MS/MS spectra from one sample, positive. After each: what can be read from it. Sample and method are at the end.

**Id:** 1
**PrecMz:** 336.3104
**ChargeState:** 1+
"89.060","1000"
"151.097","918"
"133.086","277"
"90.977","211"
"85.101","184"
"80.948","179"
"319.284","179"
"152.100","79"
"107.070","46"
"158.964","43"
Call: Triethylene Glycol Monododecyl Ether, CCCCCCCCCCCCOCCOCCOCCO or a close isomer (C18H38O4, [M+NH4]+). Likely class: Organooxygen compounds. Elutes at 552 s.
Candidates for C18H38O4 [M+NH4]+, with the chance of each: Triethylene Glycol Monododecyl Ether, CCCCCCCCCCCCOCCOCCOCCO: 0.35 | 2-[2-[2-(10-methylundecoxy)ethoxy]ethoxy]ethanol, CC(C)CCCCCCCCCOCCOCCOCCO: 0.06 | 2-[2-[2-(3-methylundecoxy)ethoxy]ethoxy]ethanol, CCCCCCCCC(C)CCOCCOCCOCCO: 0.05 | 2-[2-[2-(9-methylundecoxy)ethoxy]ethoxy]ethanol, CCC(C)CCCCCCCCOCCOCCOCCO: 0.04 | 2-[2-[2-(5-methylundecoxy)ethoxy]ethoxy]ethanol, CCCCCCC(C)CCCCOCCOCCOCCO: 0.03 | not listed: 0.47
Annotated peaks: 85.101 C6H13+ | 107.070 C4H11O3+ | 151.097 C6H15O4+ | 319.284 C18H39O4+

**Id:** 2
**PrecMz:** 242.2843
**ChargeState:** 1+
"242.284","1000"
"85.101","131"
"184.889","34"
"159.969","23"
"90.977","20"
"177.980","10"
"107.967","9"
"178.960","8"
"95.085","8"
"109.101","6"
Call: Composition C16H36N+; not identified further. Likely class: Organonitrogen compounds. Elutes at 555 s.
Annotated peaks: 85.101 C6H13+ | 242.284 precursor

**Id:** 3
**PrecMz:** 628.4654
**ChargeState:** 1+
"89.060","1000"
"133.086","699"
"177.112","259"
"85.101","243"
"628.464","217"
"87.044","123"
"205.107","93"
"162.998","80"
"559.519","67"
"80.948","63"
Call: Likely formula C31H62O11 ([M+NH4]+, ion C31H66NO11+). Likely class: Carboxylic acids and derivatives. Elutes at 560 s.
Candidates for C31H62O11 [M+NH4]+, with the chance of each: CCCCCCCCCCCCOCCOCCOCCOCCOCCOCCOCCOCCOCCC(=O)O: 0.08 | CCCCCCCCCCCCOCCOCCOCCOCCOCCOCCOCCOCCOCCOC=O (in silico): 0.04 | not listed: 0.88
Annotated peaks: 85.101 C6H13+ | 87.044 C4H7O2+ | 89.060 C4H9O2+ | 133.086 C6H13O3+ | 177.112 C8H17O4+ | 205.107 C9H17O5+ | 628.464 precursor

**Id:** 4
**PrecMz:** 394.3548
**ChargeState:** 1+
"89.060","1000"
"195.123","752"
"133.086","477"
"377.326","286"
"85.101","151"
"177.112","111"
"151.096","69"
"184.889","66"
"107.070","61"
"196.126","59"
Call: Likely formula C21H44O5 ([M+NH4]+, ion C21H48NO5+). Likely class: Organooxygen compounds. Elutes at 561 s.
Candidates for C21H44O5 [M+NH4]+, with the chance of each: 2-[2-[2-(2-tridecoxyethoxy)ethoxy]ethoxy]ethanol, CCCCCCCCCCCCCOCCOCCOCCOCCO: 0.30 | 2-[2-[2-[2-(11-methyldodecoxy)ethoxy]ethoxy]ethoxy]ethanol, CC(C)CCCCCCCCCCOCCOCCOCCOCCO: 0.05 | not listed: 0.65
Annotated peaks: 85.101 C6H13+ | 107.070 C4H11O3+ | 151.096 C6H15O4+ | 195.123 C8H19O5+ | 377.326 C21H45O5+

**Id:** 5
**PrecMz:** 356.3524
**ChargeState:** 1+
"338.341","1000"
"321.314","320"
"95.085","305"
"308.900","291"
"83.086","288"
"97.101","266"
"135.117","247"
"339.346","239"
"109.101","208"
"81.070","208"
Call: Likely formula C22H45NO2 ([M+H]+, ion C22H46NO2+). Likely class: Fatty Acyls. Elutes at 563 s.
Annotated peaks: 81.070 C6H9+ | 83.086 C6H11+ | 95.085 C7H11+ | 97.101 C7H13+ | 109.101 C8H13+ | 135.117 C10H15+ | 321.314 C22H41O+ | 338.341 C22H44NO+

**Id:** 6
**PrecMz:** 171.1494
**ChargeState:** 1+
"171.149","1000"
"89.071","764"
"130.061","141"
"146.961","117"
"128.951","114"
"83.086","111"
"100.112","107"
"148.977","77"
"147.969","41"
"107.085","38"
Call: Likely formula C9H18N2O ([M+H]+, ion C9H19N2O+). Elutes at 563 s.
Annotated peaks: 83.086 C6H11+ | 89.071 C3H9N2O+ | 100.112 C6H14N+ | 107.085 C8H11+ | 171.149 precursor

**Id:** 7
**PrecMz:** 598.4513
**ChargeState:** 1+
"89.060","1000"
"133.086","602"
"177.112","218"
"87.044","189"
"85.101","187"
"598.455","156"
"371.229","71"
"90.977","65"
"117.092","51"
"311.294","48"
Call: Likely formula C30H60O10 ([M+NH4]+, ion C30H64NO10+). Elutes at 565 s.
Candidates for C30H60O10 [M+NH4]+, with the chance of each: CCCCCCCCCCCCCC(=O)OCCOCCOCCOCCOCCOCCOCCOCCO: 0.22 | not listed: 0.78
Annotated peaks: 85.101 C6H13+ | 87.044 C4H7O2+ | 89.060 C4H9O2+ | 117.092 C6H13O2+ | 133.086 C6H13O3+ | 177.112 C8H17O4+ | 311.294 C20H39O2+ | 371.229 C16H35O9+ | 598.455 precursor

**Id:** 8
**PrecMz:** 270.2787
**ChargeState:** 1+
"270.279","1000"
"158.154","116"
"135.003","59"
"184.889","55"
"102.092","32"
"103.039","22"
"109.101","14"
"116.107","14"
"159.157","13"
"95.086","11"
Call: Likely formula C17H35NO ([M+H]+, ion C17H36NO+). Elutes at 568 s.
Candidates for C17H35NO [M+H]+, with the chance of each: N-octylnonanamide, CCCCCCCCNC(=O)CCCCCCCC: 0.30 | N-dodecylpentanamide, CCCCCCCCCCCCNC(=O)CCCC: 0.09 | 7-methyl-N-octyloctanamide, CCCCCCCCNC(=O)CCCCCC(C)C: 0.05 | not listed: 0.56
Annotated peaks: 95.086 C7H11+ | 102.092 C5H12NO+ | 109.101 C8H13+ | 116.107 C6H14NO+ | 158.154 C9H20NO+ | 270.279 precursor

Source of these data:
MS platform: Q Exactive
Run type: blank
Study: ONR RatStudy
